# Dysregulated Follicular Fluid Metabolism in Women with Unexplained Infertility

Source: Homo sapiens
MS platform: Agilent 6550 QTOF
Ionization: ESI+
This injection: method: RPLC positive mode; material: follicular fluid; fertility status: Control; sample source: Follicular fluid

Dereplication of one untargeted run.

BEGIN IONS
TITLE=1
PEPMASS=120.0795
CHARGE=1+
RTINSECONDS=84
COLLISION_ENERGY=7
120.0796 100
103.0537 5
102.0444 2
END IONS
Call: The ion is C8H10N+.
Peak formulas, by exact mass: 103.0537: C8H7+ loss of NH3 | 120.0796: C8H10N+ (precursor)

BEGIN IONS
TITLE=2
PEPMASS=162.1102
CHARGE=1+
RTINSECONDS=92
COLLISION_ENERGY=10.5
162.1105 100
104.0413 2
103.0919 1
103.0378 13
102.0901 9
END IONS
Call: The ion is C7H16NO3+. Likely class: Organonitrogen compounds.
Peak formulas, by exact mass: 102.0901: C5H12NO+ loss of C2H4O2 | 103.0378: C4H7O3+ loss of C3H9N | 162.1105: C7H16NO3+ (precursor)

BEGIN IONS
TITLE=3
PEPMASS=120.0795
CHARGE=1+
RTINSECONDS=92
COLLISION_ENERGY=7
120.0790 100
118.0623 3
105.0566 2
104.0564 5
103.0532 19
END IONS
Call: The ion is C8H10N+.
Peak formulas, by exact mass: 103.0532: C8H7+ loss of NH3 | 120.0790: C8H10N+ (precursor)

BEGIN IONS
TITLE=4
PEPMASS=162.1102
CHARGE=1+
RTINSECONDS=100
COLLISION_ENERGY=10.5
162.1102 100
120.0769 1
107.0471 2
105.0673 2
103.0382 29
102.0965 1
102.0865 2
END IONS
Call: The ion is C7H16NO3+. Likely class: Organonitrogen compounds.
Peak formulas, by exact mass: 103.0382: C4H7O3+ loss of C3H9N | 162.1102: C7H16NO3+ (precursor)
Candidates for C7H16NO3 [M]+, with the chance of each: 0.20 Carnitine, C[N+](C)(C)CC(O)CC(=O)O | 0.14 CC(=O)OC(O)C[N+](C)(C)C (in silico) | 0.10 (2-hydroxy-3-methoxy-3-oxopropyl)-trimethylazanium, COC(=O)C(O)C[N+](C)(C)C | 0.56 other

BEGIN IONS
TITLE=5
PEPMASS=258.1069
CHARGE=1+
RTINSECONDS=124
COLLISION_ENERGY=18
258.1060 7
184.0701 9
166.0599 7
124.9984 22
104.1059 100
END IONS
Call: The ion is C8H21NO6P+. Likely class: Glycerophospholipids.
Peak formulas, by exact mass: 104.1059: C5H14NO+ | 124.9984: C2H6O4P+ | 258.1060: C8H21NO6P+ (precursor)

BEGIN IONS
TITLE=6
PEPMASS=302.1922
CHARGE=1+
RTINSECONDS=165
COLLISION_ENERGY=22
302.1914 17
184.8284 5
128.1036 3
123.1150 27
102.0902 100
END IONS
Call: Likely formula C15H27NO5 ([M+H]+, ion C15H28NO5+).
Peak formulas, by exact mass: 102.0902: C5H12NO+ | 123.1150: C9H15+ | 302.1914: C15H28NO5+ (precursor)
Candidates for C15H27NO5 [M+H]+, with the chance of each: 0.57 CC1(C)CC(OC(=O)CCC(=O)O)CC(C)(C)N1CCO | 0.05 CC1(C)CC(O)CC(C)(C)N1CCOC(=O)CCC(=O)O | 0.04 CCON1C(C)(C)CC(OC(=O)CCC(=O)O)CC1(C)C | 0.03 CC(O)N1C(C)(C)CC(OC(=O)CCC(=O)O)CC1(C)C | 0.31 other

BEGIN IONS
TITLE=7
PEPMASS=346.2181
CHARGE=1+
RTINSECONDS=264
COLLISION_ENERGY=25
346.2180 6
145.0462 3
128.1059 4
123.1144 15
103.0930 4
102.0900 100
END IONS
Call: Likely formula C17H31NO6 ([M+H]+, ion C17H32NO6+).
Peak formulas, by exact mass: 102.0900: C5H12NO+ | 128.1059: C7H14NO+ | 346.2180: C17H32NO6+ (precursor)
Candidates for C17H31NO6 [M+H]+, with the chance of each: 0.16 CC1(C)CC(OC(=O)CCC(=O)OCCO)CC(C)(C)N1CCO (in silico) | 0.05 CC1(C)CC(OCCOC(=O)CCC(=O)O)CC(C)(C)N1CCO (in silico) | 0.79 other

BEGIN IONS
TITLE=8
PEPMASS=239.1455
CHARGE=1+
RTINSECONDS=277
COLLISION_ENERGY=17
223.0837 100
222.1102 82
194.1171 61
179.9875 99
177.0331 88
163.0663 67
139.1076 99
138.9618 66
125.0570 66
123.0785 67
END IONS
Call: Unassigned.

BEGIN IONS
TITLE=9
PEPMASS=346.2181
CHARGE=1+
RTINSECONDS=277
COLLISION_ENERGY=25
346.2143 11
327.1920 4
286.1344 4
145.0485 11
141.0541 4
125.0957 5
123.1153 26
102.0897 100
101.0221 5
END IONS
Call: Likely formula C17H31NO6 ([M+H]+, ion C17H32NO6+).
Peak formulas, by exact mass: 101.0221: C4H5O3+ | 102.0897: C5H12NO+ | 123.1153: C9H15+ | 125.0957: C8H13O+ | 145.0485: C6H9O4+
Candidates for C17H31NO6 [M+H]+, with the chance of each: 0.16 CC1(C)CC(OC(=O)CCC(=O)OCCO)CC(C)(C)N1CCO (in silico) | 0.05 CC1(C)CC(OCCOC(=O)CCC(=O)O)CC(C)(C)N1CCO (in silico) | 0.79 other

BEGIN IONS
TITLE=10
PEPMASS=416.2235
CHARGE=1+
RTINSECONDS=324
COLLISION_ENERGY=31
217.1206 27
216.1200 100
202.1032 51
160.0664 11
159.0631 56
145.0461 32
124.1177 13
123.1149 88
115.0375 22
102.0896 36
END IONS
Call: Likely formula C20H33NO8 ([M+H]+, ion C20H34NO8+).
Peak formulas, by exact mass: 102.0896: C5H12NO+ | 115.0375: C5H7O3+ | 123.1149: C9H15+ | 159.0631: C7H11O4+ | 216.1200: C10H18NO4+
Candidates for C20H33NO8 [M+H]+, with the chance of each: 0.17 COC(=O)CCC(=O)OCCN1C(C)(C)CC(OC(=O)CCC(=O)O)CC1(C)C (in silico) | 0.83 other

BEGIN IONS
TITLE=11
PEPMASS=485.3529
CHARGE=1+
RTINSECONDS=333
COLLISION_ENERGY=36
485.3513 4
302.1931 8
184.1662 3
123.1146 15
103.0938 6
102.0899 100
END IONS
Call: Likely formula C26H48N2O6 ([M+H]+, ion C26H49N2O6+). Likely class: Piperidines.
Peak formulas, by exact mass: 102.0899: C5H12NO+ | 302.1931: C15H28NO5+ | 485.3513: C26H49N2O6+ (precursor)
Candidates for C26H48N2O6 [M+H]+, with the chance of each: 0.59 CC1(C)CC(OC(=O)CCC(=O)OC2CC(C)(C)N(CCO)C(C)(C)C2)CC(C)(C)N1CCO | 0.04 CCON1C(C)(C)CC(OC(=O)CCC(=O)OC2CC(C)(C)N(OCC)C(C)(C)C2)CC1(C)C | 0.37 other

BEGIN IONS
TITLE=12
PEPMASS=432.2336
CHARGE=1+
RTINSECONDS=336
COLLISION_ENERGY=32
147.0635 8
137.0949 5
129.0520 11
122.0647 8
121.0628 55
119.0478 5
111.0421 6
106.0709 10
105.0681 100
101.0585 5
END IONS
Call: Likely formula C24H30O6 ([M+NH4]+, ion C24H34NO6+).
Peak formulas, by exact mass: 101.0585: C5H9O2+ | 105.0681: C8H9+ | 119.0478: C8H7O+ | 121.0628: C8H9O+ | 137.0949: C9H13O+ | 147.0635: C6H11O4+

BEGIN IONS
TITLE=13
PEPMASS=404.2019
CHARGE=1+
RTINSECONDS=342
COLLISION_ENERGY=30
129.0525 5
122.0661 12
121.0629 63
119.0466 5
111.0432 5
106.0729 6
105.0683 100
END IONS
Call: Likely formula C22H26O6 ([M+NH4]+, ion C22H30NO6+).
Peak formulas, by exact mass: 105.0683: C8H9+ | 111.0432: C6H7O2+ | 121.0629: C8H9O+
Candidates for C22H26O6 [M+NH4]+, with the chance of each: 0.47 Cc1ccc(C2OC3COC(c4ccc(C)cc4)OC3C(C(O)CO)O2)cc1 | 0.09 Cc1ccc(C2OCC(C(O)C(O)C3COC(c4ccc(C)cc4)O3)O2)cc1 | 0.04 Cc1ccccc1C1OC2COC(c3ccccc3C)OC2C(C(O)CO)O1 | 0.03 Cc1ccc(C2OCC(C3OC(c4ccc(C)cc4)OC3C(O)CO)O2)cc1 | 0.37 other

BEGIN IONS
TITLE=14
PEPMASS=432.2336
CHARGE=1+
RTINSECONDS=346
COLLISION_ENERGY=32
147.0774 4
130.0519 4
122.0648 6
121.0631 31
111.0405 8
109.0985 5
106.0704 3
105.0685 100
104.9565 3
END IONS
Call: Likely formula C24H30O6 ([M+NH4]+, ion C24H34NO6+).
Peak formulas, by exact mass: 105.0685: C8H9+ | 121.0631: C8H9O+

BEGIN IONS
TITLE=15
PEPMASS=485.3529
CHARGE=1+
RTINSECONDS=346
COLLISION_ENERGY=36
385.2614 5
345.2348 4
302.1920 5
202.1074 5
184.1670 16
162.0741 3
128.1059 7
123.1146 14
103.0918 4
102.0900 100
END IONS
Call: Likely formula C26H48N2O6 ([M+H]+, ion C26H49N2O6+). Likely class: Piperidines.
Peak formulas, by exact mass: 102.0900: C5H12NO+ | 128.1059: C7H14NO+ | 184.1670: C11H22NO+ | 302.1920: C15H28NO5+
Candidates for C26H48N2O6 [M+H]+, with the chance of each: 0.58 CC1(C)CC(OC(=O)CCC(=O)OC2CC(C)(C)N(CCO)C(C)(C)C2)CC(C)(C)N1CCO | 0.04 CCON1C(C)(C)CC(OC(=O)CCC(=O)OC2CC(C)(C)N(OCC)C(C)(C)C2)CC1(C)C | 0.38 other

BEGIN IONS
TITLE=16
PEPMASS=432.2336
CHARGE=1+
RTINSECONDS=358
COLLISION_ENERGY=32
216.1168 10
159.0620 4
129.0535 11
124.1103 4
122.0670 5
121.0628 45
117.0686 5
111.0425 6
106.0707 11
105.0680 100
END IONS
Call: Unknown.

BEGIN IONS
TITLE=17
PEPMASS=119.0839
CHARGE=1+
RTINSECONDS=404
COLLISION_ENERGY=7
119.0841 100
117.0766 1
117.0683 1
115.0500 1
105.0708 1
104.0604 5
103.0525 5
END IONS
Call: The ion is C9H11+.
Peak formulas, by exact mass: 103.0525: C8H7+ loss of CH4 | 104.0604: C8H8+• | 119.0841: C9H11+ (precursor)

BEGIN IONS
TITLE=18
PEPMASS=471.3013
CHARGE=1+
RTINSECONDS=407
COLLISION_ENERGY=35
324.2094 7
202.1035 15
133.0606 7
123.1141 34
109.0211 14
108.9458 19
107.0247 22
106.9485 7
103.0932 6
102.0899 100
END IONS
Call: Unassigned.

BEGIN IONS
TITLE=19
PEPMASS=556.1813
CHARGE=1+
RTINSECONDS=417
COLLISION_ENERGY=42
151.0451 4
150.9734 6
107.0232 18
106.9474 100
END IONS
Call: Not annotated.

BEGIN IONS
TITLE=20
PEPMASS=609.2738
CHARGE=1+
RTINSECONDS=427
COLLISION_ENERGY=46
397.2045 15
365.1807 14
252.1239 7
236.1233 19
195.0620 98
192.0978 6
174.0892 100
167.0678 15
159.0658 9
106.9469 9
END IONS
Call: Reserpine, COC(=O)C1C2CC3c4[nH]c5cc(OC)ccc5c4CCN3CC2CC(OC(=O)c2cc(OC)c(OC)c(OC)c2)C1OC or a close isomer (C33H40N2O9, [M+H]+). Likely class: Corynanthean-type alkaloids.
Peak formulas, by exact mass: 174.0892: C11H12NO+ | 365.1807: C19H27NO6+• | 397.2045: C20H31NO7+•
Candidates for C33H40N2O9 [M+H]+, with the chance of each: 0.45 Reserpine, COC(=O)C1C2CC3c4[nH]c5cc(OC)ccc5c4CCN3CC2CC(OC(=O)c2cc(OC)c(OC)c(OC)c2)C1OC | 0.09 Methoserpidine, COC(=O)C1C2CC3c4[nH]c5ccc(OC)cc5c4CCN3CC2CC(OC(=O)c2cc(OC)c(OC)c(OC)c2)C1OC | 0.46 other

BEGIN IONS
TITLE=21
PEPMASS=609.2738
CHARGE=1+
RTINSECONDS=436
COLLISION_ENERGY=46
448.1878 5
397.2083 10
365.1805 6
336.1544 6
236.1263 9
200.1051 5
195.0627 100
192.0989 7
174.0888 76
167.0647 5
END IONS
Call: Reserpine, COC(=O)C1C2CC3c4[nH]c5cc(OC)ccc5c4CCN3CC2CC(OC(=O)c2cc(OC)c(OC)c(OC)c2)C1OC or a close isomer (C33H40N2O9, [M+H]+). Likely class: Corynanthean-type alkaloids.
Peak formulas, by exact mass: 167.0647: C4H11N2O5+ | 195.0627: C10H11O4+ | 200.1051: C13H14NO+ | 236.1263: C13H18NO3+ | 397.2083: C23H29N2O4+ | 448.1878: C30H26NO3+
Candidates for C33H40N2O9 [M+H]+, with the chance of each: 0.45 Reserpine, COC(=O)C1C2CC3c4[nH]c5cc(OC)ccc5c4CCN3CC2CC(OC(=O)c2cc(OC)c(OC)c(OC)c2)C1OC | 0.09 Methoserpidine, COC(=O)C1C2CC3c4[nH]c5ccc(OC)cc5c4CCN3CC2CC(OC(=O)c2cc(OC)c(OC)c(OC)c2)C1OC | 0.46 other

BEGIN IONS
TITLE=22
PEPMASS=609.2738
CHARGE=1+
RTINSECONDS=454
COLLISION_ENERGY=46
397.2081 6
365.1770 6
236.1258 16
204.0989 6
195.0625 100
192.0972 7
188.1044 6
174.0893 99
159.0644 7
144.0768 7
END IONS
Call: Reserpine, COC(=O)C1C2CC3c4[nH]c5cc(OC)ccc5c4CCN3CC2CC(OC(=O)c2cc(OC)c(OC)c(OC)c2)C1OC or a close isomer (C33H40N2O9, [M+H]+). Likely class: Corynanthean-type alkaloids.
Peak formulas, by exact mass: 159.0644: C7H11O4+ | 174.0893: C11H12NO+ | 188.1044: C12H14NO+ | 195.0625: C10H11O4+ | 236.1258: C13H18NO3+ | 365.1770: C16H29O9+ | 397.2081: C23H29N2O4+
Candidates for C33H40N2O9 [M+H]+, with the chance of each: 0.46 Reserpine, COC(=O)C1C2CC3c4[nH]c5cc(OC)ccc5c4CCN3CC2CC(OC(=O)c2cc(OC)c(OC)c(OC)c2)C1OC | 0.09 Methoserpidine, COC(=O)C1C2CC3c4[nH]c5ccc(OC)cc5c4CCN3CC2CC(OC(=O)c2cc(OC)c(OC)c(OC)c2)C1OC | 0.45 other

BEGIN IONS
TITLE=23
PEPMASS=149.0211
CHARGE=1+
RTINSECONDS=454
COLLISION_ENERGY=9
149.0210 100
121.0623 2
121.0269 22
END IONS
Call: The ion is C8H5O3+.
Peak formulas, by exact mass: 121.0269: C7H5O2+ loss of CO | 149.0210: C8H5O3+ (precursor)

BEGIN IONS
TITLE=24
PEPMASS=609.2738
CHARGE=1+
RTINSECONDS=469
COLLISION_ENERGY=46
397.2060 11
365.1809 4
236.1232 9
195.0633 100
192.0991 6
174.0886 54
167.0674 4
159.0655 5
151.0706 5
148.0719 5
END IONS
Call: Reserpine, COC(=O)C1C2CC3c4[nH]c5cc(OC)ccc5c4CCN3CC2CC(OC(=O)c2cc(OC)c(OC)c(OC)c2)C1OC or a close isomer (C33H40N2O9, [M+H]+). Likely class: Corynanthean-type alkaloids.
Peak formulas, by exact mass: 151.0706: C4H11N2O4+ | 195.0633: C10H11O4+ | 397.2060: C20H31NO7+•
Candidates for C33H40N2O9 [M+H]+, with the chance of each: 0.45 Reserpine, COC(=O)C1C2CC3c4[nH]c5cc(OC)ccc5c4CCN3CC2CC(OC(=O)c2cc(OC)c(OC)c(OC)c2)C1OC | 0.09 Methoserpidine, COC(=O)C1C2CC3c4[nH]c5ccc(OC)cc5c4CCN3CC2CC(OC(=O)c2cc(OC)c(OC)c(OC)c2)C1OC | 0.46 other

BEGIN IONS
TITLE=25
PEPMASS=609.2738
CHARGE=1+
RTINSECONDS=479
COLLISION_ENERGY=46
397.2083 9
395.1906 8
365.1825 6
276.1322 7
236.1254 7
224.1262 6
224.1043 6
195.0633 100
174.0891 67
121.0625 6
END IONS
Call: Reserpine, COC(=O)C1C2CC3c4[nH]c5cc(OC)ccc5c4CCN3CC2CC(OC(=O)c2cc(OC)c(OC)c(OC)c2)C1OC or a close isomer (C33H40N2O9, [M+H]+). Likely class: Corynanthean-type alkaloids.
Peak formulas, by exact mass: 174.0891: C11H12NO+ | 195.0633: C10H11O4+ | 224.1043: C15H14NO+ | 224.1262: C12H18NO3+ | 236.1254: C13H18NO3+ | 365.1825: C22H25N2O3+ | 397.2083: C23H29N2O4+
Candidates for C33H40N2O9 [M+H]+, with the chance of each: 0.44 Reserpine, COC(=O)C1C2CC3c4[nH]c5cc(OC)ccc5c4CCN3CC2CC(OC(=O)c2cc(OC)c(OC)c(OC)c2)C1OC | 0.09 Methoserpidine, COC(=O)C1C2CC3c4[nH]c5ccc(OC)cc5c4CCN3CC2CC(OC(=O)c2cc(OC)c(OC)c(OC)c2)C1OC | 0.47 other

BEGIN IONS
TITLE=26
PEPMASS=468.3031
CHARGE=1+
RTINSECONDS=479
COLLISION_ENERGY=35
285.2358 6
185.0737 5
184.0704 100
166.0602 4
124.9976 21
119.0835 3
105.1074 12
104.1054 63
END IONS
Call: lysophosphatidylcholine; LPC 14:0; C22H46NO7P; [M+H]+.
Peak formulas, by exact mass: 104.1054: C5H14NO+

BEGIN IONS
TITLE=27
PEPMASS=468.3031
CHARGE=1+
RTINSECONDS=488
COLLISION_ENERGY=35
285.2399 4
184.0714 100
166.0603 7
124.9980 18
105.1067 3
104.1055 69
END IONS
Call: Fragments are those of a lysophosphatidylcholine. Mass fits LPC 14:0, C22H46NO7P, as [M+H]+.
Peak formulas, by exact mass: 104.1055: C5H14NO+ | 124.9980: C2H6O4P+ | 184.0714: C5H15NO4P+ | 285.2399: C17H33O3+

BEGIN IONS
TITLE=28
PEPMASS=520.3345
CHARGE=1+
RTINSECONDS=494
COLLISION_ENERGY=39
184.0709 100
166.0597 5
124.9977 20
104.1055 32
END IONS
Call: Fragments are those of a lysophosphatidylcholine. Mass fits LPC 18:2, C26H50NO7P, as [M+H]+.
Peak formulas, by exact mass: 104.1055: C5H14NO+ | 184.0709: C5H15NO4P+

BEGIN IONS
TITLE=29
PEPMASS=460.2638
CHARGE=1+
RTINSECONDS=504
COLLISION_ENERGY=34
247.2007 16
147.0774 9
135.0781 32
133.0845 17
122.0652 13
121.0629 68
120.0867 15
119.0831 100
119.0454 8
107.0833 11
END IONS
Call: No confident match or formula.

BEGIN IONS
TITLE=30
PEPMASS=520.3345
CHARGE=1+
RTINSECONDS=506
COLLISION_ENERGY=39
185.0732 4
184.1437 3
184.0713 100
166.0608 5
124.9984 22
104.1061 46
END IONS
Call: LPC 18:2, C26H50NO7P, [M+H]+; lysophosphatidylcholine by its class-specific fragments.
Peak formulas, by exact mass: 104.1061: C5H14NO+ | 124.9984: C2H6O4P+ | 166.0608: C5H13NO3P+ | 184.0713: C5H15NO4P+

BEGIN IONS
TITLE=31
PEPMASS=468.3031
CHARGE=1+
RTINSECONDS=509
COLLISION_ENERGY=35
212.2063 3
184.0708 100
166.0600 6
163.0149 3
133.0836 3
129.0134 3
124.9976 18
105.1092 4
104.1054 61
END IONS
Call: Fragments are those of a lysophosphatidylcholine. Mass fits LPC 14:0, C22H46NO7P, as [M+H]+. Branching and the place of the chain on the backbone are not determined.
Peak formulas, by exact mass: 104.1054: C5H14NO+ | 184.0708: C5H15NO4P+

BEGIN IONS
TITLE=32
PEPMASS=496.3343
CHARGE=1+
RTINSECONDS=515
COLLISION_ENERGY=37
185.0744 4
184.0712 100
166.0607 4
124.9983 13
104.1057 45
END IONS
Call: [M+H]+ of LPC 16:0, C24H50NO7P (rule-based lipid annotation).
Peak formulas, by exact mass: 104.1057: C5H14NO+ | 124.9983: C2H6O4P+ | 184.0712: C5H15NO4P+

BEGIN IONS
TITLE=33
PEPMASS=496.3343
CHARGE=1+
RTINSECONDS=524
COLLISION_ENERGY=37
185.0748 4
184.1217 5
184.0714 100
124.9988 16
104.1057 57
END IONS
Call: Level 3: LPC 16:0 | C24H50NO7P | [M+H]+.
Peak formulas, by exact mass: 104.1057: C5H14NO+ | 124.9988: C2H6O4P+ | 184.0714: C5H15NO4P+

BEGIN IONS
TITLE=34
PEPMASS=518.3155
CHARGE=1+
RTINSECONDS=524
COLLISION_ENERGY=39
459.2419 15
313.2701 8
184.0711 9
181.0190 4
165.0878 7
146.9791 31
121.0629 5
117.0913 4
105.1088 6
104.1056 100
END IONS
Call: [M+Na]+ of LPC 16:0, C24H50NO7P.
Peak formulas, by exact mass: 104.1056: C5H14NO+ | 121.0629: C8H9O+ | 165.0878: C8H14NaO2+ | 313.2701: C19H37O3+ | 459.2419: C21H41NaO7P+ loss of C3H9N

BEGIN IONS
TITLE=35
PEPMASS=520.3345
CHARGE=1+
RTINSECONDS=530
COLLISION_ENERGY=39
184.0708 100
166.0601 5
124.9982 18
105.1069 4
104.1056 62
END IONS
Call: lysophosphatidylcholine; LPC 18:2; C26H50NO7P; [M+H]+.
Peak formulas, by exact mass: 104.1056: C5H14NO+ | 124.9982: C2H6O4P+ | 184.0708: C5H15NO4P+

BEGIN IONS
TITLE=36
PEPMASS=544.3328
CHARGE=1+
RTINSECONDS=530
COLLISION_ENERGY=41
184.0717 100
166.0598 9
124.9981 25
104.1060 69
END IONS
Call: The ion is C26H52NNaO7P+. Likely class: Glycerophospholipids. This ion alone may not settle the call.
Peak formulas, by exact mass: 104.1060: C5H14NO+

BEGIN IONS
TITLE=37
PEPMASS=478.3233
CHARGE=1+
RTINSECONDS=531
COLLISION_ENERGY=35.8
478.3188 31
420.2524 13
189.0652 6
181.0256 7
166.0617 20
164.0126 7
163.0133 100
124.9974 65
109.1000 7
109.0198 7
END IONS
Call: The ion is C24H49NO6P+. Likely class: Glycerophospholipids.
Peak formulas, by exact mass: 109.1000: C8H13+ | 163.0133: C5H8O4P+ | 166.0617: C5H13NO3P+ | 181.0256: C5H10O5P+ | 189.0652: C8H14O3P+

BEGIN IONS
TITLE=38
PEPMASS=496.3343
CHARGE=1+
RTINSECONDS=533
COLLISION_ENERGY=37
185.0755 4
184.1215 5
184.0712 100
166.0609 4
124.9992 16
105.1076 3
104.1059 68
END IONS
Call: Fragments are those of a lysophosphatidylcholine. Mass fits LPC 16:0, C24H50NO7P, as [M+H]+.
Peak formulas, by exact mass: 104.1059: C5H14NO+ | 124.9992: C2H6O4P+ | 184.0712: C5H15NO4P+
